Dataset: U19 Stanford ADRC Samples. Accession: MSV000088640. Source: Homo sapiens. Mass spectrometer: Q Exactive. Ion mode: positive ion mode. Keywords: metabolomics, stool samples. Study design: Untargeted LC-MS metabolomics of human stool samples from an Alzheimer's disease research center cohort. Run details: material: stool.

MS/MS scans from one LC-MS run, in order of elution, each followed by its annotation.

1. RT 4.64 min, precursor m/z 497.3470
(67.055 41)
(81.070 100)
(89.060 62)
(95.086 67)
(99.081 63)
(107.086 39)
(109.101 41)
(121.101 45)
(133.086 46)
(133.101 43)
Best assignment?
C28H49O7+ fits the precursor and fragments; [M+H]+ of C28H48O7. Structure not assigned.
Fragment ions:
- 133.101 C10H13+
- 121.101 C9H13+
- 109.101 C8H13+
- 107.086 C8H11+
- 99.081 C6H11O+
- 95.086 C7H11+
- 81.070 C6H9+
- 67.055 C5H7+

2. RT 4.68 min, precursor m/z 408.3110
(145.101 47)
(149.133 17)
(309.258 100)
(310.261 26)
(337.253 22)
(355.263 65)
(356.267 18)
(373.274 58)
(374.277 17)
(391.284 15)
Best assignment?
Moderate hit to 12-Ketolithocholic acid, CC(CCC(=O)O)C1CCC2C3CCC4CC(O)CCC4(C)C3CC(=O)C12C; C24H38O4 as [M+NH4]+. The formula is firmer than the structure.
Fragment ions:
- 391.284 C24H39O4+
- 373.274 C24H37O3+
- 355.263 C24H35O2+
- 337.253 C24H33O+
- 309.258 C23H33+
- 149.133 C11H17+
- 145.101 C11H13+

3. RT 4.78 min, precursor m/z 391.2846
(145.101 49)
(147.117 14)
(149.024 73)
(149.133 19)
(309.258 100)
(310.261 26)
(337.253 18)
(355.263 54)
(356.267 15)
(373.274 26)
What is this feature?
[M+H]+, C24H38O4, CC(CCC(=O)O)C1CCC2C3CCC4CC(O)CCC4(C)C3CC(=O)C12C, 12-Ketolithocholic acid [level 2].
Fragment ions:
- 373.274 C24H37O3+
- 355.263 C24H35O2+
- 337.253 C24H33O+
- 309.258 C23H33+
- 149.133 C11H17+
- 147.117 C11H15+
- 145.101 C11H13+

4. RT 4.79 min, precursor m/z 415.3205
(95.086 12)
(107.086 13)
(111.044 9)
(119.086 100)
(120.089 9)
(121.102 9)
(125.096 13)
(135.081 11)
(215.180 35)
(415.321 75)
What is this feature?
Ion formula C27H43O3+; adduct and structure open.
Fragment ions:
- 415.321 C27H43O3+ (precursor)
- 215.180 C16H23+
- 135.081 C9H11O+
- 125.096 C8H13O+
- 121.102 C9H13+
- 119.086 C9H11+
- 111.044 C6H7O2+
- 107.086 C8H11+
- 95.086 C7H11+

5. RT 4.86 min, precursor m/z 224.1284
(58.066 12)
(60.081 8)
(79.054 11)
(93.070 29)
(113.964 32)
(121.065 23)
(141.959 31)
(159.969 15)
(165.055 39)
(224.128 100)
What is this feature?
Ion formula C12H18NO3+; adduct and structure open.
Fragment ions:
- 224.128 C12H18NO3+ (precursor)
- 165.055 C9H9O3+
- 121.065 C8H9O+
- 93.070 C7H9+
- 79.054 C6H7+
- 60.081 C3H10N+
- 58.066 C3H8N+

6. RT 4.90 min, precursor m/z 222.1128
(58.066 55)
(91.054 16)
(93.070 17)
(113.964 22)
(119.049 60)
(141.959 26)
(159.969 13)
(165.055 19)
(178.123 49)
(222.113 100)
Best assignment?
Ion formula C12H16NO3+; adduct and structure open.
Fragment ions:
- 222.113 C12H16NO3+ (precursor)
- 178.123 C11H16NO+
- 165.055 C9H9O3+
- 119.049 C8H7O+
- 93.070 C7H9+
- 91.054 C7H7+
- 58.066 C3H8N+

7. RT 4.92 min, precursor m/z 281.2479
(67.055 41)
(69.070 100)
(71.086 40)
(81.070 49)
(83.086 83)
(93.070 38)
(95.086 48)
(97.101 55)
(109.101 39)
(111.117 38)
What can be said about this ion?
Ion formula C18H33O2+; adduct and structure open. Another ion of the same compound would help confirm this.
Fragment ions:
- 111.117 C8H15+
- 109.101 C8H13+
- 97.101 C7H13+
- 95.086 C7H11+
- 93.070 C7H9+
- 83.086 C6H11+
- 81.070 C6H9+
- 71.086 C5H11+
- 69.070 C5H9+
- 67.055 C5H7+

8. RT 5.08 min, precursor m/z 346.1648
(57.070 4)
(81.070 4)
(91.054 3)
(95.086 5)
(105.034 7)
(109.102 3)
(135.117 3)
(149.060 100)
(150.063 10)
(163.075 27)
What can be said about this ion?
Likely formula C19H20O5 ([M+NH4]+, ion C19H24NO5+).
Fragment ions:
- 163.075 C10H11O2+
- 149.060 C9H9O2+
- 105.034 C7H5O+
- 95.086 C7H11+
- 81.070 C6H9+
Possible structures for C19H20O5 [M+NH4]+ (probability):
- 3-(2-benzoyloxyethoxy)propyl benzoate, O=C(OCCCOCCOC(=O)c1ccccc1)c1ccccc1, p=0.29
- 2-(2-benzoyloxypropoxy)ethyl benzoate, CC(COCCOC(=O)c1ccccc1)OC(=O)c1ccccc1, p=0.20
- 2-(1-benzoyloxypropan-2-yloxy)ethyl benzoate, CC(COC(=O)c1ccccc1)OCCOC(=O)c1ccccc1, p=0.06
- not listed, p=0.45

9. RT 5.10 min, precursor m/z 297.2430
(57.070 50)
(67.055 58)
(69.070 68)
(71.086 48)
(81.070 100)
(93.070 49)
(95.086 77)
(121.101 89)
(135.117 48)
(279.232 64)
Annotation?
Ion formula C18H33O3+; adduct and structure open.
Fragment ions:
- 279.232 C18H31O2+
- 135.117 C10H15+
- 121.101 C9H13+
- 95.086 C7H11+
- 93.070 C7H9+
- 81.070 C6H9+
- 71.086 C5H11+
- 69.070 C5H9+
- 67.055 C5H7+
- 57.070 C4H9+

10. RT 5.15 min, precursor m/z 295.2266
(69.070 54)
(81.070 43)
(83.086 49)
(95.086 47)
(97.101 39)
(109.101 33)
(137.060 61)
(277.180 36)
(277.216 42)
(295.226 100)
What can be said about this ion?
Ion formula C18H31O3+; adduct and structure open.
Fragment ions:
- 295.226 C18H31O3+ (precursor)
- 277.216 C18H29O2+
- 137.060 C8H9O2+
- 109.101 C8H13+
- 97.101 C7H13+
- 95.086 C7H11+
- 83.086 C6H11+
- 81.070 C6H9+
- 69.070 C5H9+

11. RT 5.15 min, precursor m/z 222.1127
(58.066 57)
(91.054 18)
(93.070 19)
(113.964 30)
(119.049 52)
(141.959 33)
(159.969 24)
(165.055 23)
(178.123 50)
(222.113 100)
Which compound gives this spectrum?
Ion formula C12H16NO3+; adduct and structure open.
Fragment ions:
- 222.113 C12H16NO3+ (precursor)
- 178.123 C11H16NO+
- 165.055 C9H9O3+
- 119.049 C8H7O+
- 93.070 C7H9+
- 91.054 C7H7+
- 58.066 C3H8N+

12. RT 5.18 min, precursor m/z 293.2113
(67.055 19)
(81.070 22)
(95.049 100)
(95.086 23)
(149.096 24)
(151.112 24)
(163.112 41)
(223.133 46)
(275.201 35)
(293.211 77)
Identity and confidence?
Ion formula C18H29O3+; adduct and structure open.
Fragment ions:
- 293.211 C18H29O3+ (precursor)
- 275.201 C18H27O2+
- 223.133 C13H19O3+
- 163.112 C11H15O+
- 151.112 C10H15O+
- 149.096 C10H13O+
- 95.086 C7H11+
- 95.049 C6H7O+
- 81.070 C6H9+
- 67.055 C5H7+

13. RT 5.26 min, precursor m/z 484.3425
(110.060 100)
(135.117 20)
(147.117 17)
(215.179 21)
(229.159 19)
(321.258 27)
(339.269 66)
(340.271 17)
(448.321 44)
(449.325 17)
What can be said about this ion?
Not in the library, but it fragments like Phe-HDCA (CC(CCC(=O)NC(Cc1ccccc1)C(=O)O)C1CCC2C3CC(O)C4CC(O)CCC4(C)C3CCC12C) offset by -56.0262 = -C3H4O. So [M+H]+ of C30H45NO4. The scaffold is a hypothesis.
Fragment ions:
- 448.321 C30H42NO2+
- 339.269 C24H35O+
- 321.258 C24H33+
- 229.159 C16H21O+
- 215.179 C16H23+
- 147.117 C11H15+
- 135.117 C10H15+
- 110.060 C6H8NO+

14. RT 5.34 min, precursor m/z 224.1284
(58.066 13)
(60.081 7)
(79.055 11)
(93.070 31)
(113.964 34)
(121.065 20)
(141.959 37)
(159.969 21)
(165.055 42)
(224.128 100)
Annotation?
Ion formula C12H18NO3+; adduct and structure open.
Fragment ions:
- 224.128 C12H18NO3+ (precursor)
- 165.055 C9H9O3+
- 121.065 C8H9O+
- 93.070 C7H9+
- 79.055 C6H7+
- 60.081 C3H10N+
- 58.066 C3H8N+

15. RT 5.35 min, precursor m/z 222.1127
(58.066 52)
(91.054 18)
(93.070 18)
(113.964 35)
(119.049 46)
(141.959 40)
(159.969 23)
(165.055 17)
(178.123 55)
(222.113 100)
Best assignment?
Ion formula C12H16NO3+; adduct and structure open.
Fragment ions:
- 222.113 C12H16NO3+ (precursor)
- 178.123 C11H16NO+
- 165.055 C9H9O3+
- 119.049 C8H7O+
- 93.070 C7H9+
- 91.054 C7H7+
- 58.066 C3H8N+

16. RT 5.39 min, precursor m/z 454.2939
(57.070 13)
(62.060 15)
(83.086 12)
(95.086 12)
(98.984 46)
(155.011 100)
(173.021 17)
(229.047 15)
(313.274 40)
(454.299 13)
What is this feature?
LPE 16:0, C21H44NO7P, [M+H]+; lysophosphatidylethanolamine by its class-specific fragments.
Fragment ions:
- 313.274 C19H37O3+
- 229.047 C6H14O7P+
- 173.021 C3H10O6P+
- 155.011 C3H8O5P+
- 98.984 H4O4P+
- 95.086 C7H11+
- 83.086 C6H11+
- 62.060 C2H8NO+
- 57.070 C4H9+

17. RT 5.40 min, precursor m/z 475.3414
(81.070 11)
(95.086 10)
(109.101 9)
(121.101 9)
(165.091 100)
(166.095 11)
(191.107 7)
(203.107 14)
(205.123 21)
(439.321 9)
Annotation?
Ion formula C29H47O5+; adduct and structure open.
Fragment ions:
- 439.321 C29H43O3+
- 205.123 C13H17O2+
- 203.107 C13H15O2+
- 191.107 C12H15O2+
- 165.091 C10H13O2+
- 121.101 C9H13+
- 109.101 C8H13+
- 95.086 C7H11+
- 81.070 C6H9+

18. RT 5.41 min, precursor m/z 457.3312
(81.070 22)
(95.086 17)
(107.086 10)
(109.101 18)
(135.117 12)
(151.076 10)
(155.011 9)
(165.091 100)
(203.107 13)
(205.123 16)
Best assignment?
Ion formula C29H45O4+; adduct and structure open.
Fragment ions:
- 205.123 C13H17O2+
- 203.107 C13H15O2+
- 165.091 C10H13O2+
- 151.076 C9H11O2+
- 135.117 C10H15+
- 109.101 C8H13+
- 107.086 C8H11+
- 95.086 C7H11+
- 81.070 C6H9+

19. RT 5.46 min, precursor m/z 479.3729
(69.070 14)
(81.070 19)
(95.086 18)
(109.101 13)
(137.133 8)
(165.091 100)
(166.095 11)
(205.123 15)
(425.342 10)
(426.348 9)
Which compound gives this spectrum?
Likely formula C29H50O5 ([M+H]+, ion C29H51O5+).
Fragment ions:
- 425.342 C29H45O2+
- 205.123 C13H17O2+
- 165.091 C10H13O2+
- 137.133 C10H17+
- 109.101 C8H13+
- 95.086 C7H11+
- 81.070 C6H9+
- 69.070 C5H9+
Possible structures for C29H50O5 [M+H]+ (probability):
- Cc1c(C)c2c(c(C)c1O)CCC(C)(CCCC(C)CCCC(C)(O)CCC(O)C(C)(C)O)O2, p=0.30
- Cc1c(C)c2c(c(C)c1O)CCC(C)(CCCC(CO)CCCC(CO)CCCC(C)CO)O2, p=0.12
- CCC(O)C(O)CCC(C)(O)CCCC(C)CCCC1(C)CCc2c(C)c(O)c(C)c(C)c2O1, p=0.06
- not listed, p=0.52

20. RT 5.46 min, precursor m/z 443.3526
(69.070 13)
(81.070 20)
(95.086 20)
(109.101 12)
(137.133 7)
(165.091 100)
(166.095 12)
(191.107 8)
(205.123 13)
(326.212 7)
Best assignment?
Ion formula C29H47O3+; adduct and structure open.
Fragment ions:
- 205.123 C13H17O2+
- 191.107 C12H15O2+
- 165.091 C10H13O2+
- 137.133 C10H17+
- 109.101 C8H13+
- 95.086 C7H11+
- 81.070 C6H9+
- 69.070 C5H9+
Possible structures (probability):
- 13'-carboxy-alpha-tocopherol, Cc1c(C)c2c(c(C)c1O)CCC(C)(CCCC(C)CCCC(C)CCCC(C)C(=O)O)O2 as [M+H-H2O]+, p=0.14
- CC(C)=CCCC(C)=CCCC(C)=CCCC(C)(O)CCc1c(C)c(O)c(C)c(C)c1O as [M+H]+, p=0.13
- not listed, p=0.73

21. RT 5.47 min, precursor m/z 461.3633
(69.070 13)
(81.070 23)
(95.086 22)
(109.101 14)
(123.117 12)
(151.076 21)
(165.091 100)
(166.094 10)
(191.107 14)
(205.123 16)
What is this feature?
Ion formula C29H49O4+; adduct and structure open.
Fragment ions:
- 205.123 C13H17O2+
- 191.107 C12H15O2+
- 165.091 C10H13O2+
- 151.076 C9H11O2+
- 123.117 C9H15+
- 109.101 C8H13+
- 95.086 C7H11+
- 81.070 C6H9+
- 69.070 C5H9+

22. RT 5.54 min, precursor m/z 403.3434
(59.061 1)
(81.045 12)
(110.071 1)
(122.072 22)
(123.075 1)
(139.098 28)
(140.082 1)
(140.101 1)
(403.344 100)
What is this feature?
Ion formula probably C24H43N4O+.
Fragment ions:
- 403.344 C24H43N4O+ (precursor)
- 139.098 C6H11N4+
- 122.072 C6H8N3+
- 81.045 C4H5N2+

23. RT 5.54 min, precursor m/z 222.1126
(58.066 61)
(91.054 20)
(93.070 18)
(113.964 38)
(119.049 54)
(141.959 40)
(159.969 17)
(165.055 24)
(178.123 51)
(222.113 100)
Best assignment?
Ion formula C12H16NO3+; adduct and structure open.
Fragment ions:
- 222.113 C12H16NO3+ (precursor)
- 178.123 C11H16NO+
- 165.055 C9H9O3+
- 119.049 C8H7O+
- 93.070 C7H9+
- 91.054 C7H7+
- 58.066 C3H8N+

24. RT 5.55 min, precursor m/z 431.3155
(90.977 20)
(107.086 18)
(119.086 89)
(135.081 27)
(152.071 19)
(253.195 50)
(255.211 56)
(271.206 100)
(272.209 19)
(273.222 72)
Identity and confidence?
Ion formula C27H43O4+; adduct and structure open.
Fragment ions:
- 273.222 C19H29O+
- 271.206 C19H27O+
- 255.211 C19H27+
- 253.195 C19H25+
- 135.081 C9H11O+
- 119.086 C9H11+
- 107.086 C8H11+

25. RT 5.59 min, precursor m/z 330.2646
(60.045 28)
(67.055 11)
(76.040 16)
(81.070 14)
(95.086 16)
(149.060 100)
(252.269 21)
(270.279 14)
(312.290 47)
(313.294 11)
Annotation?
Ion formula C18H36NO4+; adduct and structure open.
Fragment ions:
- 252.269 C17H34N+
- 149.060 C9H9O2+
- 95.086 C7H11+
- 81.070 C6H9+
- 67.055 C5H7+

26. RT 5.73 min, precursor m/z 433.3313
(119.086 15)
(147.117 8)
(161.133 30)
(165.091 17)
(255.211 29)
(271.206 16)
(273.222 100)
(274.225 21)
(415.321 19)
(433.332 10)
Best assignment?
Likely formula C27H44O4 ([M+H]+, ion C27H45O4+).
Fragment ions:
- 433.332 C27H45O4+ (precursor)
- 415.321 C27H43O3+
- 273.222 C19H29O+
- 271.206 C19H27O+
- 255.211 C19H27+
- 165.091 C10H13O2+
- 161.133 C12H17+
- 147.117 C11H15+
- 119.086 C9H11+

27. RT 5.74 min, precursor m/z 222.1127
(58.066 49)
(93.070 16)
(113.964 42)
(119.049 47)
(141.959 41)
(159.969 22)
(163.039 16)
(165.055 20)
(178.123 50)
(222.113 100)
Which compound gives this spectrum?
Ion formula C12H16NO3+; adduct and structure open.
Fragment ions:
- 222.113 C12H16NO3+ (precursor)
- 178.123 C11H16NO+
- 165.055 C9H9O3+
- 163.039 C9H7O3+
- 119.049 C8H7O+
- 93.070 C7H9+
- 58.066 C3H8N+

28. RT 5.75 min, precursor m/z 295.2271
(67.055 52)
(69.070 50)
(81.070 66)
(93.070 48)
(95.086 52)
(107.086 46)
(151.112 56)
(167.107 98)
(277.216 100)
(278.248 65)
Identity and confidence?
Likely formula C18H30O3 ([M+H]+, ion C18H31O3+).
Fragment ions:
- 277.216 C18H29O2+
- 167.107 C10H15O2+
- 151.112 C10H15O+
- 107.086 C8H11+
- 95.086 C7H11+
- 93.070 C7H9+
- 81.070 C6H9+
- 69.070 C5H9+
- 67.055 C5H7+

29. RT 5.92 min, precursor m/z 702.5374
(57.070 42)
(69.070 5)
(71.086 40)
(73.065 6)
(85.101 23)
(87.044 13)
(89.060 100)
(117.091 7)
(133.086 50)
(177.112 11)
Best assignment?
Likely formula C35H72O12 ([M+NH4]+, ion C35H76NO12+).
Fragment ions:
- 177.112 C8H17O4+
- 133.086 C6H13O3+
- 117.091 C6H13O2+
- 89.060 C4H9O2+
- 87.044 C4H7O2+
- 85.101 C6H13+
- 73.065 C4H9O+
- 71.086 C5H11+
- 69.070 C5H9+
- 57.070 C4H9+
Possible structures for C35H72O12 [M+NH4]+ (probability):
- CCCCCCCCCCCCCOCCOCCOCCOCCOCCOCCOCCOCCOCCOCCOCCO, p=0.30
- CC(C)CCCCCCCCCCOCCOCCOCCOCCOCCOCCOCCOCCOCCOCCOCCO, p=0.08
- not listed, p=0.62

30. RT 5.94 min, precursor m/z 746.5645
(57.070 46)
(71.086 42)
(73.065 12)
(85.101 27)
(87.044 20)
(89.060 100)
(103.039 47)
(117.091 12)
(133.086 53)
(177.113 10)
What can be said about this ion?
Likely formula C37H76O13 ([M+NH4]+, ion C37H80NO13+).
Fragment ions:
- 177.113 C8H17O4+
- 133.086 C6H13O3+
- 117.091 C6H13O2+
- 103.039 C4H7O3+
- 89.060 C4H9O2+
- 87.044 C4H7O2+
- 85.101 C6H13+
- 73.065 C4H9O+
- 71.086 C5H11+
- 57.070 C4H9+
Possible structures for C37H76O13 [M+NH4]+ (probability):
- CCCCCCCCCCCCCOCCOCCOCCOCCOCCOCCOCCOCCOCCOCCOCCOCCO, p=0.30
- CC(C)CCCCCCCCCCOCCOCCOCCOCCOCCOCCOCCOCCOCCOCCOCCOCCO, p=0.06
- not listed, p=0.64

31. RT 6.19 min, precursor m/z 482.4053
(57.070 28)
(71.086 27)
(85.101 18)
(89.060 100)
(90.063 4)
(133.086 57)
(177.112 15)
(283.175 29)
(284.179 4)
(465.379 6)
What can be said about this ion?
Likely formula C25H52O7 ([M+NH4]+, ion C25H56NO7+).
Fragment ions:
- 465.379 C25H53O7+
- 283.175 C12H27O7+
- 85.101 C6H13+
- 71.086 C5H11+
- 57.070 C4H9+
Possible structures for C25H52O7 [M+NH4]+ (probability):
- CCCCCCCCCCCCCOCCOCCOCCOCCOCCOCCO, p=0.30
- CC(C)CCCCCCCCCCOCCOCCOCCOCCOCCOCCO, p=0.11
- not listed, p=0.59

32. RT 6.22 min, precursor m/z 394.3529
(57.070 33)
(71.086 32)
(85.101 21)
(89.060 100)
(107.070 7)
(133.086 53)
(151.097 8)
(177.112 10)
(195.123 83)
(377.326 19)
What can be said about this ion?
Likely formula C21H44O5 ([M+NH4]+, ion C21H48NO5+).
Fragment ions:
- 377.326 C21H45O5+
- 195.123 C8H19O5+
- 151.097 C6H15O4+
- 107.070 C4H11O3+
- 85.101 C6H13+
- 71.086 C5H11+
- 57.070 C4H9+
Possible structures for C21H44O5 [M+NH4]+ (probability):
- 2-[2-[2-(2-tridecoxyethoxy)ethoxy]ethoxy]ethanol, CCCCCCCCCCCCCOCCOCCOCCOCCO, p=0.30
- 2-[2-[2-[2-(11-methyldodecoxy)ethoxy]ethoxy]ethoxy]ethanol, CC(C)CCCCCCCCCCOCCOCCOCCOCCO, p=0.05
- not listed, p=0.65

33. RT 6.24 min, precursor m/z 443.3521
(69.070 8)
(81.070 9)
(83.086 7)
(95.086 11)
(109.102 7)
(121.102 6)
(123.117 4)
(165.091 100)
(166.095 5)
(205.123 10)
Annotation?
Ion formula C29H47O3+; adduct and structure open.
Fragment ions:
- 205.123 C13H17O2+
- 165.091 C10H13O2+
- 123.117 C9H15+
- 121.102 C9H13+
- 109.102 C8H13+
- 95.086 C7H11+
- 83.086 C6H11+
- 81.070 C6H9+
- 69.070 C5H9+

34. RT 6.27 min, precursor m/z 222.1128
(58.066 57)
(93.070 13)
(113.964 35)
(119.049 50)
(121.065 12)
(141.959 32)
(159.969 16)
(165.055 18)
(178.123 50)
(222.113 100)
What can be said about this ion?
Ion formula C12H16NO3+; adduct and structure open.
Fragment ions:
- 222.113 C12H16NO3+ (precursor)
- 178.123 C11H16NO+
- 165.055 C9H9O3+
- 121.065 C8H9O+
- 119.049 C8H7O+
- 93.070 C7H9+
- 58.066 C3H8N+

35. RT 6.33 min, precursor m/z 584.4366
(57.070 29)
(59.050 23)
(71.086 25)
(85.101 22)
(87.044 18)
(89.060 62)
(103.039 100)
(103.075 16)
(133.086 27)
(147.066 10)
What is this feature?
Likely formula C29H58O10 ([M+NH4]+, ion C29H62NO10+).
Fragment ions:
- 147.066 C6H11O4+
- 133.086 C6H13O3+
- 103.075 C5H11O2+
- 103.039 C4H7O3+
- 89.060 C4H9O2+
- 87.044 C4H7O2+
- 85.101 C6H13+
- 71.086 C5H11+
- 59.050 C3H7O+
- 57.070 C4H9+
Possible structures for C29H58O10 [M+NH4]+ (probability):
- CCCCCCCCCCCCCOCCOCCOCCOCCOCCOCCOCCOCC(=O)O, p=0.50
- not listed, p=0.50

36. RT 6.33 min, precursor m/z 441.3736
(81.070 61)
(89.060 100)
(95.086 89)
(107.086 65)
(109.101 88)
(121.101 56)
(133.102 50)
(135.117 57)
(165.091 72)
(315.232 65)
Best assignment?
Ion formula C30H49O2+; adduct and structure open.
Fragment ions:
- 315.232 C21H31O2+
- 165.091 C10H13O2+
- 135.117 C10H15+
- 133.102 C10H13+
- 121.101 C9H13+
- 109.101 C8H13+
- 107.086 C8H11+
- 95.086 C7H11+
- 81.070 C6H9+

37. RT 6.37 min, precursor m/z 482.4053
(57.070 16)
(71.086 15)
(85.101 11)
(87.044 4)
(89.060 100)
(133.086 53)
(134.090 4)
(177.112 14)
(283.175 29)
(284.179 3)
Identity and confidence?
Likely formula C25H52O7 ([M+NH4]+, ion C25H56NO7+).
Fragment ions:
- 283.175 C12H27O7+
- 85.101 C6H13+
- 71.086 C5H11+
- 57.070 C4H9+
Possible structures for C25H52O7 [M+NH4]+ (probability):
- CCCCCCCCCCCCCOCCOCCOCCOCCOCCOCCO, p=0.21
- CCCCCCCCCCCC(C)OCCOCCOCCOCCOCCOCCO (in silico), p=0.12
- CC(C)CCCCCCCCCCOCCOCCOCCOCCOCCOCCO, p=0.03
- not listed, p=0.64

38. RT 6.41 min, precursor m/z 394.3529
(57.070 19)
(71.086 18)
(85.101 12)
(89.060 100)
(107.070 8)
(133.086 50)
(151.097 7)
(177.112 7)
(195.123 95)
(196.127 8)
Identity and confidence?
Likely formula C21H44O5 ([M+NH4]+, ion C21H48NO5+).
Fragment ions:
- 195.123 C8H19O5+
- 151.097 C6H15O4+
- 107.070 C4H11O3+
- 85.101 C6H13+
- 71.086 C5H11+
- 57.070 C4H9+
Possible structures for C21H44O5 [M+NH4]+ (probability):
- 2-[2-[2-(2-tridecoxyethoxy)ethoxy]ethoxy]ethanol, CCCCCCCCCCCCCOCCOCCOCCOCCO, p=0.30
- 2-[2-[2-[2-(11-methyldodecoxy)ethoxy]ethoxy]ethoxy]ethanol, CC(C)CCCCCCCCCCOCCOCCOCCOCCO, p=0.05
- not listed, p=0.65
